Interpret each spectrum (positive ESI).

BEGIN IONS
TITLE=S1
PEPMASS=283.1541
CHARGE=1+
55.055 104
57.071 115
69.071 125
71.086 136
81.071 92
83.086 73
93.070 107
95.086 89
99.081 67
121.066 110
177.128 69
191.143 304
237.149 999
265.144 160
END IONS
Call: Composition C15H23O5+; not identified further. Confidence 0.99. Elutes at 7.9 min.
Ranked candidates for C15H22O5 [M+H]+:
3-(4-octyl-2,5-dioxofuran-3-yl)propanoic acid, CCCCCCCCC1=C(CCC(=O)O)C(=O)OC1=O 0.19
none of these 0.81
Peak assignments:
265.144 = C15H21O4+ (H2O lost)
237.149 = C14H21O3+ (CH2O2 lost)
191.143 = C13H19O+ (C2H4O4 lost)
177.128 = C12H17O+ (C3H6O4 lost)
121.066 = C8H9O+ (C7H14O4 lost)
99.081 = C6H11O+ (C9H12O4 lost)
95.086 = C7H11+ (C8H12O5 lost)
93.070 = C7H9+ (C8H14O5 lost)
83.086 = C6H11+
81.071 = C6H9+
71.086 = C5H11+
69.071 = C5H9+
57.071 = C4H9+
55.055 = C4H7+

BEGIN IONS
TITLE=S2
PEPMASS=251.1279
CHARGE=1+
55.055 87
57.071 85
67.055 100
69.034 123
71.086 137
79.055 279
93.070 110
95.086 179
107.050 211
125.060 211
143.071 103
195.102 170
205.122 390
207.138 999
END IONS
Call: Composition C14H19O4+; not identified further. Confidence 0.99. Elutes at 8.0 min.
Peak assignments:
207.138 = C13H19O2+ (CO2 lost)
195.102 = C11H15O3+ (C3H4O lost)
143.071 = C7H11O3+ (C7H8O lost)
125.060 = C7H9O2+ (C7H10O2 lost)
107.050 = C7H7O+ (C7H12O3 lost)
95.086 = C7H11+ (C7H8O4 lost)
93.070 = C7H9+ (C7H10O4 lost)
79.055 = C6H7+ (C8H12O4 lost)
71.086 = C5H11+ (C9H8O4 lost)
69.034 = C4H5O+ (C10H14O3 lost)
67.055 = C5H7+ (C9H12O4 lost)
57.071 = C4H9+ (C10H10O4 lost)
55.055 = C4H7+ (C10H12O4 lost)

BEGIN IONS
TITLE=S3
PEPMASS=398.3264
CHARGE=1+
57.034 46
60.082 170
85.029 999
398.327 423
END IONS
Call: acylcarnitine; CAR 16:1; C23H43NO4; [M+H]+. Double-bond position and branching are not determined. Elutes at 9.0 min.
Peak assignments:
398.327 = C23H44NO4+ (precursor)
85.029 = C4H5O2+
60.082 = C3H10N+
57.034 = C3H5O+

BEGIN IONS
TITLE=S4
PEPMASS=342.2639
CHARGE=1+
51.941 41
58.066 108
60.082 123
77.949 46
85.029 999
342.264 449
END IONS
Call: Composition C19H36NO4+; not identified further. Class: Fatty Acyls. Confidence 1.00. Elutes at 6.8 min.
Peak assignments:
342.264 = C19H36NO4+ (precursor)
85.029 = C4H5O2+
60.082 = C3H10N+
58.066 = C3H8N+

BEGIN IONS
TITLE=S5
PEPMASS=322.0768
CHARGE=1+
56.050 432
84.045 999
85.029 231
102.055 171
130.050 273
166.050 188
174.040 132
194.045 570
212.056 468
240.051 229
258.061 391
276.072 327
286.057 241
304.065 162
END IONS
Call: Ion C11H16NO10+, likely [M+H]+ of C11H15NO10; structure open. Class: Carboxylic acids and derivatives. Confidence 0.99. Elutes at 1.5 min.
Ranked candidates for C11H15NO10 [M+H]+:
O=C(O)CCC(NC(=O)CC(O)(CC(=O)O)C(=O)O)C(=O)O 0.37
O=C(O)CCC(NC(=O)C(O)(CC(=O)O)CC(=O)O)C(=O)O 0.11
NC(CCC(=O)O)C(=O)OC(CC(=O)O)(CC(=O)O)C(=O)O 0.06
none of these 0.46
Peak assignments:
286.057 = C11H12NO8+ (2 H2O lost)
276.072 = C10H14NO8+ (CH2O2 lost)
258.061 = C10H12NO7+ (CH2O2 + H2O lost)
240.051 = C10H10NO6+ (CH6O4 lost)
212.056 = C9H10NO5+ (C2H6O5 lost)
194.045 = C9H8NO4+ (C2H8O6 lost)
174.040 = C6H8NO5+ (C5H8O5 lost)
166.050 = C8H8NO3+ (C3H8O7 lost)
130.050 = C5H8NO3+ (C6H8O7 lost)
102.055 = C4H8NO2+
85.029 = C4H5O2+
84.045 = C4H6NO+
56.050 = C3H6N+

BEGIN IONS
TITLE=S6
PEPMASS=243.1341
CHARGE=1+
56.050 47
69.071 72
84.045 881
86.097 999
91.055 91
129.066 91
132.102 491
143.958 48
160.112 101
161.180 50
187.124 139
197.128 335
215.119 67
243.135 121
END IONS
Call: Composition C11H19N2O4+; not identified further. Class: Carboxylic acids and derivatives. Confidence 1.00. Elutes at 5.0 min.
Peak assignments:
243.135 = C11H19N2O4+ (precursor)
197.128 = C10H17N2O2+ (CH2O2 lost)
132.102 = C6H14NO2+ (C5H5NO2 lost)
129.066 = C5H9N2O2+ (C6H10O2 lost)
91.055 = C7H7+ (C4H12N2O4 lost)
86.097 = C5H12N+ (C6H7NO4 lost)
84.045 = C4H6NO+ (C7H13NO3 lost)
69.071 = C5H9+ (C6H10N2O4 lost)
56.050 = C3H6N+ (C8H13NO4 lost)

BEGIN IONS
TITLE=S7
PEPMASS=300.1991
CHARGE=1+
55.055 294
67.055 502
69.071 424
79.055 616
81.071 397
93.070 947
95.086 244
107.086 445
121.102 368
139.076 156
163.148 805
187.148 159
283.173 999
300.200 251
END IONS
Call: Composition C16H30NO2S+; not identified further. Confidence 0.93. Elutes at 6.5 min.
Peak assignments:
300.200 = C16H30NO2S+ (precursor)
283.173 = C16H27O2S+ (NH3 lost)
187.148 = C14H19+ (C2H11NO2S lost)
163.148 = C12H19+ (C4H11NO2S lost)
139.076 = C8H11O2+ (C8H19NS lost)
121.102 = C9H13+ (C7H17NO2S lost)
107.086 = C8H11+ (C8H19NO2S lost)
95.086 = C7H11+
93.070 = C7H9+
81.071 = C6H9+
79.055 = C6H7+
69.071 = C5H9+
67.055 = C5H7+
55.055 = C4H7+

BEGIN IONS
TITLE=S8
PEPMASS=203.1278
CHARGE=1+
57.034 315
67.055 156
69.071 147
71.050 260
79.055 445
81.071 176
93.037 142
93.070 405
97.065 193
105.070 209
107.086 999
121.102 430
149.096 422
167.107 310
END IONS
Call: Ion C10H19O4+, likely [M+H]+ of C10H18O4; structure open. Confidence 0.94. Elutes at 5.1 min.
Peak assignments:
167.107 = C10H15O2+ (2 H2O lost)
149.096 = C10H13O+ (3 H2O lost)
121.102 = C9H13+ (CH6O4 lost)
107.086 = C8H11+ (C2H8O4 lost)
105.070 = C8H9+ (C2H10O4 lost)
97.065 = C6H9O+ (C4H10O3 lost)
93.070 = C7H9+ (C3H10O4 lost)
81.071 = C6H9+ (C4H10O4 lost)
79.055 = C6H7+ (C4H12O4 lost)
71.050 = C4H7O+ (C6H12O3 lost)
69.071 = C5H9+ (C5H10O4 lost)
67.055 = C5H7+ (C5H12O4 lost)
57.034 = C3H5O+ (C7H14O3 lost)

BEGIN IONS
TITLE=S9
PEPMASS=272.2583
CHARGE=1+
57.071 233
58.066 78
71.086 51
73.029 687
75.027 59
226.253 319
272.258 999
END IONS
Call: Composition C16H34NO2+; not identified further. Confidence 0.99. Elutes at 7.7 min.
Peak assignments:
272.258 = C16H34NO2+ (precursor)
73.029 = C3H5O2+ (C13H29N lost)
71.086 = C5H11+
58.066 = C3H8N+
57.071 = C4H9+

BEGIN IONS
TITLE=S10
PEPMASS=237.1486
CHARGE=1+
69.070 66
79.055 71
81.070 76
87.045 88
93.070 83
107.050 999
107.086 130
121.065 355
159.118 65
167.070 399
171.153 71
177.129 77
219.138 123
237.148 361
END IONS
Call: Composition C14H21O3+; not identified further. Confidence 1.00. Elutes at 7.5 min.
Ranked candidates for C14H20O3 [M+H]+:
pentyl 3-(4-hydroxyphenyl)propanoate, CCCCCOC(=O)CCc1ccc(O)cc1 0.06
3-[4-hydroxy-3-(3-methylbutyl)phenyl]propanoic acid, CC(C)CCc1cc(CCC(=O)O)ccc1O 0.03
2-methylbutyl 3-(4-hydroxyphenyl)propanoate, CCC(C)COC(=O)CCc1ccc(O)cc1 0.03
none of these 0.88
Peak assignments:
237.148 = C14H21O3+ (precursor)
219.138 = C14H19O2+ (H2O lost)
177.129 = C12H17O+ (C2H4O2 lost)
159.118 = C12H15+ (C2H6O3 lost)
121.065 = C8H9O+ (C6H12O2 lost)
107.086 = C8H11+ (C6H10O3 lost)
107.050 = C7H7O+ (C7H14O2 lost)
93.070 = C7H9+ (C7H12O3 lost)
87.045 = C4H7O2+ (C10H14O lost)
81.070 = C6H9+ (C8H12O3 lost)
79.055 = C6H7+ (C8H14O3 lost)
69.070 = C5H9+ (C9H12O3 lost)

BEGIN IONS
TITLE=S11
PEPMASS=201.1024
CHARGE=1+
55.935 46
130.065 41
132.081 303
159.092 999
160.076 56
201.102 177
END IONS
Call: Composition C12H13N2O+; not identified further. Confidence 0.99. Elutes at 5.4 min.
Peak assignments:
201.102 = C12H13N2O+ (precursor)
160.076 = C10H10NO+ (C2H3N lost)
159.092 = C10H11N2+ (C2H2O lost)
132.081 = C9H10N+ (C3H3NO lost)
130.065 = C9H8N+ (C3H5NO lost)

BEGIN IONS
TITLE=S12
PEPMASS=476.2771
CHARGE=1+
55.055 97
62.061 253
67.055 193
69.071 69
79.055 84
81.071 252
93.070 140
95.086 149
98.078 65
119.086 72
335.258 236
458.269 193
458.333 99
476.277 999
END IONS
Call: Level 3: LPE 18:3 | C23H42NO7P | [M+H]+. Elutes at 9.0 min.
Peak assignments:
476.277 = C23H43NO7P+ (precursor)
458.269 = C23H41NO6P+ (H2O lost)
119.086 = C9H11+
95.086 = C7H11+
93.070 = C7H9+
81.071 = C6H9+
79.055 = C6H7+
69.071 = C5H9+
67.055 = C5H7+
62.061 = C2H8NO+
55.055 = C4H7+

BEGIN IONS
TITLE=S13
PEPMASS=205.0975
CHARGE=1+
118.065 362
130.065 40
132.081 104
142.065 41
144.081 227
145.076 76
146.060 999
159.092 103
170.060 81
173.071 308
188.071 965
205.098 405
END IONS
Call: Composition C11H13N2O2+; not identified further. Class: Indoles and derivatives. Confidence 1.00. Elutes at 4.6 min.
Peak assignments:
205.098 = C11H13N2O2+ (precursor)
188.071 = C11H10NO2+ (NH3 lost)
173.071 = C10H9N2O+ (CH4O lost)
170.060 = C11H8NO+ (H2O + NH3 lost)
159.092 = C10H11N2+ (CH2O2 lost)
146.060 = C9H8NO+ (C2H5NO lost)
145.076 = C9H9N2+ (C2H4O2 lost)
144.081 = C10H10N+ (CH3NO2 lost)
142.065 = C10H8N+ (CH5NO2 lost)
132.081 = C9H10N+ (C2H3NO2 lost)
130.065 = C9H8N+ (C2H5NO2 lost)
118.065 = C8H8N+ (C3H5NO2 lost)

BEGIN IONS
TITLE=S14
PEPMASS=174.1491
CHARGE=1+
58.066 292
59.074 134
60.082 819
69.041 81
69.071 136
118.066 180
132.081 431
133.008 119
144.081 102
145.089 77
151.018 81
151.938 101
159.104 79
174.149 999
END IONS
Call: Composition C9H20NO2+; not identified further. Class: Carboxylic acids and derivatives. Confidence 0.99. Elutes at 2.7 min.
Ranked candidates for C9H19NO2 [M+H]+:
3-methyl-2-(trimethylammonio)pentanoate, CCC(C)C(C(=O)[O-])[N+](C)(C)C 0.10
[(1S)-1-carboxy-3-methylbutyl]-trimethylazanium, CC(C)CC(C(=O)[O-])[N+](C)(C)C 0.03
none of these 0.87
Peak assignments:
174.149 = C9H20NO2+ (precursor)
69.071 = C5H9+ (C4H11NO2 lost)
60.082 = C3H10N+ (C6H10O2 lost)
58.066 = C3H8N+ (C6H12O2 lost)

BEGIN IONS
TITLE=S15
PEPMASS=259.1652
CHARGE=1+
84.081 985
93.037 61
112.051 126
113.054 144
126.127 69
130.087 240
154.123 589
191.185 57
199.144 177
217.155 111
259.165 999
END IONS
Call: Ion C12H23N2O4+, likely [M+H]+ of C12H22N2O4; structure open. Class: Carboxylic acids and derivatives. Confidence 0.95. Elutes at 1.5 min.
Ranked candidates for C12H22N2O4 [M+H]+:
CCCC(=O)NCCCCC(NC(C)=O)C(=O)O (in silico) 0.20
CCCC(=O)NC(CCCCNC(C)=O)C(=O)O (in silico) 0.04
none of these 0.76
Peak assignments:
259.165 = C12H23N2O4+ (precursor)
217.155 = C10H21N2O3+ (C2H2O lost)
154.123 = C9H16NO+ (C3H7NO3 lost)
130.087 = C6H12NO2+ (C6H11NO2 lost)
84.081 = C5H10N+ (C7H13NO4 lost)

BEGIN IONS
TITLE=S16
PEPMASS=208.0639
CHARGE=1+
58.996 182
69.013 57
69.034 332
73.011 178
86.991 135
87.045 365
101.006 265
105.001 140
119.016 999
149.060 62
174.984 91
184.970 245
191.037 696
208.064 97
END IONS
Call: Composition C7H14NO4S+; not identified further. Class: Carboxylic acids and derivatives. Confidence 1.00. Elutes at 1.6 min.
Peak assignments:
208.064 = C7H14NO4S+ (precursor)
191.037 = C7H11O4S+ (NH3 lost)
119.016 = C4H7O2S+ (C3H7NO2 lost)
105.001 = C3H5O2S+ (C4H9NO2 lost)
101.006 = C4H5OS+ (C3H9NO3 lost)
87.045 = C4H7O2+ (C3H7NO2S lost)
86.991 = C3H3OS+ (C4H11NO3 lost)
73.011 = C3H5S+ (C4H9NO4 lost)
69.034 = C4H5O+ (C3H9NO3S lost)
58.996 = C2H3S+ (C5H11NO4 lost)

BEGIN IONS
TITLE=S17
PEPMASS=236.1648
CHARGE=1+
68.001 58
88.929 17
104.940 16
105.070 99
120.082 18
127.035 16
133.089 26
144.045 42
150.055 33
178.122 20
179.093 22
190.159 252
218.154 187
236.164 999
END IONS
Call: Ion C14H22NO2+, likely [M+H]+ of C14H21NO2; structure open. Confidence 0.95. Elutes at 5.3 min.
Peak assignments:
236.164 = C14H22NO2+ (precursor)
218.154 = C14H20NO+ (H2O lost)
190.159 = C13H20N+ (CH2O2 lost)
150.055 = C8H8NO2+ (C6H14 lost)
133.089 = C9H11N+•
120.082 = C8H10N+ (C6H12O2 lost)
105.070 = C8H9+ (C6H13NO2 lost)

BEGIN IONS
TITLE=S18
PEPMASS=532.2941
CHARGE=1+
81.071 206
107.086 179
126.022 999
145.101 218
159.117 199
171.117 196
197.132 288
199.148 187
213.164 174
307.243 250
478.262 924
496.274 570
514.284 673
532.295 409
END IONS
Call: Ion C26H46NO8S+, likely [M+H]+ of C26H45NO8S; structure open. Class: Steroids and steroid derivatives. Confidence 0.98. Elutes at 5.8 min.
Ranked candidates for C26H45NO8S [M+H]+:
CC(CC(O)C(=O)NCCS(=O)(=O)O)C1CCC2C3C(O)CC4CC(O)CCC4(C)C3CC(O)C12C 0.23
CC(CC(O)C(=O)NCCS(=O)(=O)O)C1CC(O)C2C3C(O)CC4CC(O)CCC4(C)C3CCC12C 0.07
none of these 0.70
Peak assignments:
532.295 = C26H46NO8S+ (precursor)
514.284 = C26H44NO7S+ (H2O lost)
496.274 = C26H42NO6S+ (2 H2O lost)
307.243 = C23H31+
213.164 = C16H21+
199.148 = C15H19+
171.117 = C13H15+
159.117 = C12H15+
145.101 = C11H13+
126.022 = C2H8NO3S+
107.086 = C8H11+
81.071 = C6H9+

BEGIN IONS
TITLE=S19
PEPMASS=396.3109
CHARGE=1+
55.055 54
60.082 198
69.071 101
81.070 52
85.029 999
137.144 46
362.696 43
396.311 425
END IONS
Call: Composition C23H42NO4+; not identified further. Class: Fatty Acyls. Confidence 1.00. Elutes at 8.3 min.
Peak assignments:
396.311 = C23H42NO4+ (precursor)
85.029 = C4H5O2+
81.070 = C6H9+
69.071 = C5H9+
60.082 = C3H10N+
55.055 = C4H7+

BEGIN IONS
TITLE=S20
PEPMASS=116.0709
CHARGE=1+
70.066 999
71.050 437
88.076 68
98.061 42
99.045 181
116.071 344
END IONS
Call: Composition C5H10NO2+; not identified further. Confidence 1.00. Elutes at 1.7 min.
Peak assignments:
116.071 = C5H10NO2+ (precursor)
99.045 = C5H7O2+ (NH3 lost)
98.061 = C5H8NO+ (H2O lost)
88.076 = C4H10NO+ (CO lost)
71.050 = C4H7O+ (CH3NO lost)
70.066 = C4H8N+ (CH2O2 lost)

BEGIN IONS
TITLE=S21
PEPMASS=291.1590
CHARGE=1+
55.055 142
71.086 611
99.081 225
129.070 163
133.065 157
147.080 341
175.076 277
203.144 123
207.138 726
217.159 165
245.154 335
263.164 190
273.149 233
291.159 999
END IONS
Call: Composition C17H23O4+; not identified further. Confidence 0.98. Elutes at 8.5 min.
Peak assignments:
291.159 = C17H23O4+ (precursor)
273.149 = C17H21O3+ (H2O lost)
217.159 = C15H21O+ (C2H2O3 lost)
207.138 = C13H19O2+ (C4H4O2 lost)
203.144 = C14H19O+ (C3H4O3 lost)
175.076 = C11H11O2+ (C6H12O2 lost)
147.080 = C10H11O+ (C7H12O3 lost)
133.065 = C9H9O+ (C8H14O3 lost)
129.070 = C10H9+ (C7H14O4 lost)
99.081 = C6H11O+ (C11H12O3 lost)
71.086 = C5H11+
55.055 = C4H7+

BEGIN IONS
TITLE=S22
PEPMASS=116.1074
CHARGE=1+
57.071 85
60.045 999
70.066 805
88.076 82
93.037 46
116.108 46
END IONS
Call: Composition C6H14NO+; not identified further. Confidence 1.00. Elutes at 5.1 min.
Peak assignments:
116.108 = C6H14NO+ (precursor)
88.076 = C4H10NO+ (C2H4 lost)
70.066 = C4H8N+ (C2H6O lost)
60.045 = C2H6NO+ (C4H8 lost)
57.071 = C4H9+ (C2H5NO lost)

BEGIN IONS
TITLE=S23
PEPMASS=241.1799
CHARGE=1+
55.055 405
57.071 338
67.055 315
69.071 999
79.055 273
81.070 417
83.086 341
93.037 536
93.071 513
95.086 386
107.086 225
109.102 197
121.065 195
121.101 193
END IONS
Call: Composition C14H25O3+; not identified further. Confidence 0.99. Elutes at 6.6 min.
Peak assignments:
121.101 = C9H13+ (C5H12O3 lost)
121.065 = C8H9O+ (C6H16O2 lost)
109.102 = C8H13+ (C6H12O3 lost)
107.086 = C8H11+ (C6H14O3 lost)
95.086 = C7H11+ (C7H14O3 lost)
93.071 = C7H9+ (C7H16O3 lost)
83.086 = C6H11+ (C8H14O3 lost)
81.070 = C6H9+ (C8H16O3 lost)
79.055 = C6H7+ (C8H18O3 lost)
69.071 = C5H9+ (C9H16O3 lost)
67.055 = C5H7+ (C9H18O3 lost)
57.071 = C4H9+ (C10H16O3 lost)
55.055 = C4H7+ (C10H18O3 lost)

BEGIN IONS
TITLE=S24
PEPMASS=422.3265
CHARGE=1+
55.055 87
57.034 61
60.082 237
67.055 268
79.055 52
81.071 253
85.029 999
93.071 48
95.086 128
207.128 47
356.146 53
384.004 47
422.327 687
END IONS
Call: Composition C25H44NO4+; not identified further. Class: Fatty Acyls. Confidence 1.00. Elutes at 8.7 min.
Peak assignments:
422.327 = C25H44NO4+ (precursor)
95.086 = C7H11+
93.071 = C7H9+
85.029 = C4H5O2+
81.071 = C6H9+
79.055 = C6H7+
67.055 = C5H7+
60.082 = C3H10N+
57.034 = C3H5O+
55.055 = C4H7+

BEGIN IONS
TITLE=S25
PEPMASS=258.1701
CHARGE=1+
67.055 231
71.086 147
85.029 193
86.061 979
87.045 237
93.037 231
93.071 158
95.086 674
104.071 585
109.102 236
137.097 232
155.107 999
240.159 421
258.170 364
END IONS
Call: Ion C13H24NO4+, likely [M+H]+ of C13H23NO4; structure open. Confidence 0.86. Elutes at 5.7 min.
Peak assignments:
258.170 = C13H24NO4+ (precursor)
155.107 = C9H15O2+ (C4H9NO2 lost)
137.097 = C9H13O+ (C4H11NO3 lost)
109.102 = C8H13+ (C5H11NO4 lost)
104.071 = C4H10NO2+ (C9H14O2 lost)
95.086 = C7H11+ (C6H13NO4 lost)
93.071 = C7H9+ (C6H15NO4 lost)
87.045 = C4H7O2+ (C9H17NO2 lost)
86.061 = C4H8NO+ (C9H16O3 lost)
85.029 = C4H5O2+ (C9H19NO2 lost)
71.086 = C5H11+ (C8H13NO4 lost)
67.055 = C5H7+ (C8H17NO4 lost)

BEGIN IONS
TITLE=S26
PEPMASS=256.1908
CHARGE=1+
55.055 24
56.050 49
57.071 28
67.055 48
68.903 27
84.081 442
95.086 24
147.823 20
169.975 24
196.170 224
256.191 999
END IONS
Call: Ion C14H26NO3+, likely [M+H]+ of C14H25NO3; structure open. Confidence 0.91. Elutes at 5.4 min.
Ranked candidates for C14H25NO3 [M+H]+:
2-[1-(2-hydroxycycloheptyl)piperidin-2-yl]acetic acid, O=C(O)CC1CCCCN1C1CCCCCC1O 0.24
none of these 0.76
Peak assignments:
256.191 = C14H26NO3+ (precursor)
196.170 = C12H22NO+ (C2H4O2 lost)
95.086 = C7H11+ (C7H15NO3 lost)
84.081 = C5H10N+ (C9H16O3 lost)
67.055 = C5H7+ (C9H19NO3 lost)
57.071 = C4H9+ (C10H17NO3 lost)
56.050 = C3H6N+
55.055 = C4H7+

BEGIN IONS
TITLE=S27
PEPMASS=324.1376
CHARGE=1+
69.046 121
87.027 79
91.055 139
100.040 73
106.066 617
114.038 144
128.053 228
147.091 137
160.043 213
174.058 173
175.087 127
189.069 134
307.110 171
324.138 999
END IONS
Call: Composition C15H22N3O3S+; not identified further. Class: Carboxylic acids and derivatives. Confidence 1.00. Elutes at 4.6 min.
Peak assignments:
324.138 = C15H22N3O3S+ (precursor)
189.069 = C7H13N2O2S+ (C8H9NO lost)
175.087 = C10H11N2O+ (C5H11NO2S lost)
174.058 = C7H12NO2S+ (C8H10N2O lost)
160.043 = C6H10NO2S+ (C9H12N2O lost)
147.091 = C9H11N2+ (C6H11NO3S lost)
128.053 = C6H10NS+ (C9H12N2O3 lost)
114.038 = C5H8NS+
106.066 = C7H8N+
100.040 = C4H6NO2+
91.055 = C7H7+
87.027 = C4H7S+
69.046 = C3H5N2+

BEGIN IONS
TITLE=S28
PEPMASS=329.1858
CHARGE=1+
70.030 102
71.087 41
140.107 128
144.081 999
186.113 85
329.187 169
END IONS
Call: Ion C19H25N2O3+, likely [M+H]+ of C19H24N2O3; structure open. Confidence 0.95. Elutes at 6.0 min.
Peak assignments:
329.187 = C19H25N2O3+ (precursor)
186.113 = C9H16NO3+ (C10H9N lost)
144.081 = C10H10N+ (C9H15NO3 lost)
140.107 = C8H14NO+ (C11H11NO2 lost)
71.087 = C5H11+
70.030 = C3H4NO+

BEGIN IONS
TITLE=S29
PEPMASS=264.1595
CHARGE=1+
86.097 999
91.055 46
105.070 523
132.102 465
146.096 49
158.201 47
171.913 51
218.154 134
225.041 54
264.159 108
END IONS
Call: Ion C15H22NO3+, likely [M+H]+ of C15H21NO3; structure open. Class: Carboxylic acids and derivatives. Confidence 0.99. Elutes at 6.9 min.
Peak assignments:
264.159 = C15H22NO3+ (precursor)
146.096 = C10H12N+ (C5H10O3 lost)
132.102 = C6H14NO2+ (C9H8O lost)
105.070 = C8H9+ (C7H13NO3 lost)
91.055 = C7H7+ (C8H15NO3 lost)
86.097 = C5H12N+ (C10H10O3 lost)

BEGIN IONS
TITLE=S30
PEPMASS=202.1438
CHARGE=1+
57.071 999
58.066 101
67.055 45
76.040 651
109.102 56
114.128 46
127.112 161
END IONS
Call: [M+H]+ of Capryloylglycine (C10H19NO3); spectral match. CCCCCCCC(=O)NCC(=O)O. Compound class: Organic acids and derivatives / Carboxylic acids and derivatives. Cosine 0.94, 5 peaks. Elutes at 6.3 min.
Peak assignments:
127.112 = C8H15O+ from *C(=O)CCCCCCC
109.102 = C8H13+ (C2H7NO3 lost)
76.040 = C2H6NO2+ (C8H14O lost)
67.055 = C5H7+ (C5H13NO3 lost)
57.071 = C4H9+ from *CCCC

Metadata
Sample origin: Mus musculus
Acquired on: Q Exactive
Preparation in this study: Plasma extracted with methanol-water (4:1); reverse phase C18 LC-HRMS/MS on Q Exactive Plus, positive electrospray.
Method: C18 positive, Q Exactive Plus
Material: blood plasma
Health: healthy
Strain: C57Bl/6j
Extract: methanol-water (4:1)
Treatment: antibiotics
Project: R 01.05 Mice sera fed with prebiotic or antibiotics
